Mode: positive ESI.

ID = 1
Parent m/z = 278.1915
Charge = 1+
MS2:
158.0963 ... 4 C11H12N+
165.0952 ... 5
171.1075 ... 4
172.1116 ... 7 C12H14N+
186.1282 ... 14 C13H16N+
200.1479 ... 4
201.1516 ... 6
202.1541 ... 5
220.1243 ... 3
234.1290 ... 70 C17H16N+
235.1310 ... 16
249.1527 ... 42 C18H19N+•
250.1528 ... 8
262.1576 ... 4
278.1915 ... 100 C20H24N+ precursor
$$$$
Ion formula C20H24N+; adduct and structure open. Confidence 1.00. Retention 4.8 min.

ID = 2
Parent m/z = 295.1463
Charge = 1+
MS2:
79.0542 ... 6 C6H7+
106.0637 ... 6
109.0660 ... 5 C7H9O+
117.0576 ... 12 C8H7N+•
121.0649 ... 6 C8H9O+
123.0804 ... 6 C8H11O+
130.0658 ... 18 C9H8N+
164.0733 ... 9
218.0988 ... 6
219.0983 ... 7
220.0986 ... 9 C15H12N2+•
221.1066 ... 19 C15H13N2+
222.1147 ... 23 C15H14N2+•
233.1070 ... 6 C16H13N2+
234.1140 ... 12 C16H14N2+•
235.1238 ... 41 C16H15N2+
236.1319 ... 16 C16H16N2+•
237.1089 ... 11
249.1430 ... 7
277.1339 ... 10 C18H17N2O+
280.1209 ... 30 C17H16N2O2+•
295.1464 ... 100 C18H19N2O2+ precursor
$$$$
Ion formula C18H19N2O2+; adduct and structure open. Class: Indoles and derivatives. Confidence 0.99. Retention 5.1 min.

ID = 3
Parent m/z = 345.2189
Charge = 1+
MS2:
105.0341 ... 8 C7H5O+
146.0592 ... 37 C9H8NO+
147.0566 ... 14 C8H7N2O+
160.0646 ... 4
161.0700 ... 12
163.0759 ... 5 C10H11O2+
170.0593 ... 8 C11H8NO+
172.0422 ... 8
180.1036 ... 33 C10H14NO2+
184.0754 ... 10 C12H10NO+
185.0742 ... 9
187.0865 ... 6 C11H11N2O+
198.0899 ... 4
199.0870 ... 7 C12H11N2O+
205.0634 ... 7
206.0697 ... 20 C10H10N2O3+•
207.0747 ... 7
216.0649 ... 7 C12H10NO3+
219.0775 ... 25 C11H11N2O3+
284.2016 ... 34 C19H26NO+
285.1983 ... 100 C18H25N2O+
286.2007 ... 17
310.1874 ... 7
319.1161 ... 5
345.2184 ... 46 C20H29N2O3+ precursor
$$$$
C20H29N2O3+; most likely C20H28N2O3 as [M+H]+. No structure assigned. Confidence 0.83. Retention 5.4 min.

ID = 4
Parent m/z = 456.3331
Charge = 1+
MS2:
85.0286 ... 59 C4H5O2+
93.0704 ... 13 C7H9+
95.0849 ... 8 C7H11+
97.0652 ... 8 C6H9O+
107.0851 ... 19 C8H11+
109.1023 ... 17 C8H13+
121.1021 ... 17 C9H13+
123.0413 ... 9
123.1144 ... 9
133.0992 ... 14
135.1176 ... 21 C10H15+
144.1030 ... 9 C7H14NO2+
145.1039 ... 9
147.1175 ... 9 C11H15+
159.1161 ... 12 C12H15+
161.1336 ... 10 C12H17+
162.1131 ... 15 C7H16NO3+
171.1161 ... 11 C13H15+
187.1480 ... 8 C14H19+
195.1000 ... 8
199.1482 ... 10 C15H19+
251.1830 ... 10
253.1941 ... 12
259.2079 ... 10
277.2184 ... 21 C18H29O2+
278.2200 ... 8
281.2297 ... 18
307.2426 ... 33 C23H31+
308.2499 ... 9 C23H32+•
325.2532 ... 65 C23H33O+
326.2589 ... 29
343.2633 ... 10 C23H35O2+
363.3083 ... 8
379.2457 ... 8
381.3162 ... 10
456.3342 ... 100 C25H46NO6+ precursor
$$$$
Fragments are those of a acylcarnitine. Mass fits CAR 18:2;O2, C25H45NO6, as [M+H]+. Only the carbons, unsaturation and extra oxygens of the chain are known. Retention 5.4 min.

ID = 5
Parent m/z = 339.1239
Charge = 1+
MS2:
97.0636 ... 6
109.0664 ... 5
117.0329 ... 7 C8H5O+
119.0495 ... 16 C8H7O+ (*C=Cc1ccc(O)cc1)
121.0632 ... 8
131.0494 ... 10 C9H7O+
136.0514 ... 7
137.0586 ... 7
145.0289 ... 40 C9H5O2+
147.0441 ... 100 C9H7O2+ coumaroyl acylium
148.0501 ... 14
149.0585 ... 9
151.0756 ... 5 C9H11O2+
159.1192 ... 4
161.0597 ... 7 C10H9O2+ (*CC(=O)C=Cc1ccc(O)cc1)
163.0779 ... 5
177.0549 ... 62 C10H9O3+ feruloyl acylium
178.0564 ... 4
180.1057 ... 6
195.0757 ... 6
219.0644 ... 4 C12H11O4+ (*C(=O)CC(=O)C=Cc1ccc(O)c(OC)c1)
223.0747 ... 16 C15H11O2+
224.0807 ... 8
255.1021 ... 30 C16H15O3+
337.1137 ... 8
$$$$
Level 2: Demethoxycurcumin | C20H18O5 | [M+H]+ | COc1cc(C=CC(=O)CC(=O)C=Cc2ccc(O)cc2)ccc1O. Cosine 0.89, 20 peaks. Retention 5.6 min.

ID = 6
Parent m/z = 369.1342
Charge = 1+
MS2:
117.0336 ... 10 C8H5O+
136.0524 ... 7
137.0601 ... 7 C8H9O2+
145.0289 ... 64 C9H5O2+
146.0334 ... 7
149.0603 ... 12 C9H9O2+
151.0764 ... 6 C9H11O2+
161.0603 ... 21 C10H9O2+
177.0553 ... 100 C10H9O3+
178.0592 ... 10
219.0652 ... 4 C12H11O4+
225.0932 ... 7 C15H13O2+
253.0865 ... 22 C16H13O3+
254.0909 ... 5
285.1133 ... 19 C17H17O4+
$$$$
[M+H]+, C21H20O6, COc1cc(C=CC(=O)CC(=O)C=Cc2ccc(O)c(OC)c2)ccc1O, curcumin [level 2] Alternative with the same formula: COc1cc(C=CC(=O)C=C(O)C=Cc2ccc(O)c(OC)c2)ccc1O. Retention 5.7 min.

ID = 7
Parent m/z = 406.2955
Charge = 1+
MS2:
109.1010 ... 5 C8H13+
111.0754 ... 5
113.0600 ... 5 C6H9O2+
121.1002 ... 9
145.1011 ... 12 C11H13+
147.1171 ... 40 C11H15+
148.1221 ... 7
157.1020 ... 4 C12H13+
159.1178 ... 9 C12H15+
161.1336 ... 12 C12H17+
163.1099 ... 5
165.1286 ... 6 C11H17O+
175.1485 ... 7 C13H19+
195.1413 ... 5
201.1671 ... 4
211.1469 ... 8
212.1469 ... 8
213.1642 ... 11 C16H21+
229.1581 ... 13 C16H21O+
231.1740 ... 6 C16H23O+
243.1381 ... 8
245.1531 ... 8 C16H21O2+
295.2018 ... 5
307.2440 ... 13 C23H31+
309.2581 ... 13 C23H33+
325.2522 ... 100 C23H33O+
326.2566 ... 31
335.2394 ... 19 C24H31O+
336.2357 ... 5
337.2561 ... 5
353.2468 ... 31 C24H33O2+
354.2481 ... 6
355.2608 ... 15
371.2581 ... 67 C24H35O3+
372.2617 ... 18
373.2693 ... 5
$$$$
C24H40NO4+; most likely C24H36O4 as [M+NH4]+. No structure assigned. Confidence 0.96. Retention 5.8 min.
Ranked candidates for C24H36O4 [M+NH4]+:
- 45% 3,12-Diketocholanic acid, CC(CCC(=O)O)C1CCC2C3CCC4CC(=O)CCC4(C)C3CC(=O)C12C
- 7% 3,7-Diketocholanic acid, CC(CCC(=O)O)C1CCC2C3C(=O)CC4CC(=O)CCC4(C)C3CCC12C
- 48% not listed

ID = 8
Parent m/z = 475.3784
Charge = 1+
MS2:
79.0216 ... 5
81.0697 ... 4 C6H9+
95.0863 ... 5 C7H11+
107.0846 ... 8
109.1011 ... 8 C8H13+
123.0800 ... 8 C8H11O+
127.1123 ... 11 C8H15O+
135.0806 ... 5 C9H11O+
135.1164 ... 9 C10H15+
147.1185 ... 9
161.1320 ... 12 C12H17+
163.1483 ... 7 C12H19+
175.1501 ... 5
177.1263 ... 7
179.1449 ... 11
185.1333 ... 6 C14H17+
187.1516 ... 6
189.1643 ... 13 C14H21+
199.1477 ... 6 C15H19+
201.1661 ... 7
203.1813 ... 5 C15H23+
207.1793 ... 5
213.1663 ... 5
217.1595 ... 7 C15H21O+
287.2383 ... 13 C20H31O+
305.2489 ... 100 C20H33O2+
306.2491 ... 23
357.2811 ... 4 C24H37O2+
415.2806 ... 9
421.3466 ... 6 C30H45O+
449.2561 ... 9
$$$$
Ion formula C30H51O4+; adduct and structure open. Confidence 0.98. Retention 6.0 min.
Ranked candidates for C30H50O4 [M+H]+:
- 30% Bryodulcosigenin, CC(CCC(O)C(C)(C)O)C1CCC2(C)C3CC=C4C(CCC(O)C4(C)C)C3(C)C(=O)CC12C
- 3% CCC=CCC=CCC=CCC=CCCCCCCC(=O)OC(CCC)CCCCCC(=O)O
- 67% not listed

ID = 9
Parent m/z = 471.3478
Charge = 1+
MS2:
109.1008 ... 3 C8H13+
111.0823 ... 3
119.0832 ... 3
121.0653 ... 2
121.1008 ... 3 C9H13+
123.0434 ... 3
133.1018 ... 4 C10H13+
135.0798 ... 3
135.1173 ... 7 C10H15+
139.1135 ... 2
149.0980 ... 3
149.1300 ... 2
157.0176 ... 2
161.1346 ... 2
163.1465 ... 2
175.1126 ... 3
175.1486 ... 6 C13H19+
177.1645 ... 4 C13H21+
181.0839 ... 3
189.1640 ... 11 C14H21+
191.1789 ... 4 C14H23+
197.0864 ... 2
209.0798 ... 4
211.0958 ... 2
217.1579 ... 5 C15H21O+
235.1693 ... 16 C15H23O2+
245.1924 ... 3 C17H25O+
257.1884 ... 2
271.2052 ... 3 C19H27O+
291.1967 ... 3 C18H27O3+
317.2120 ... 16 C20H29O3+
318.2129 ... 5
407.3336 ... 5 C29H43O+
425.3434 ... 6
453.3360 ... 3 C30H45O3+
471.3468 ... 100 C30H47O4+ precursor
$$$$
Tentative: enoxolone (C30H46O4, [M+H]+), C12(C)CCC(O)C(C)(C)C1CCC1(C)C2C(=O)C=C2C3CC(C)(C(=O)O)CCC3(C)CCC21C, or a close isomer. The isomer CC1(C(=O)O)CCC2(C)CCC3(C)C(=C2C1)CC(=O)C1C2(C)CCC(O)C(C)(C)C2CCC13C fits about as well. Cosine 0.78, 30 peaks. Retention 6.9 min.

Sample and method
Sample origin: Homo sapiens
Mass spectrometer: maXis
Preparation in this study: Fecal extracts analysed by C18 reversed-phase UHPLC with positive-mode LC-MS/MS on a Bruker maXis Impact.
Sample metadata: material: feces; method: C18 RP-UHPLC, positive mode, Bruker maXis Impact; time: post supplementation; treatment: ketone supplementation with ketogenic diet
Title: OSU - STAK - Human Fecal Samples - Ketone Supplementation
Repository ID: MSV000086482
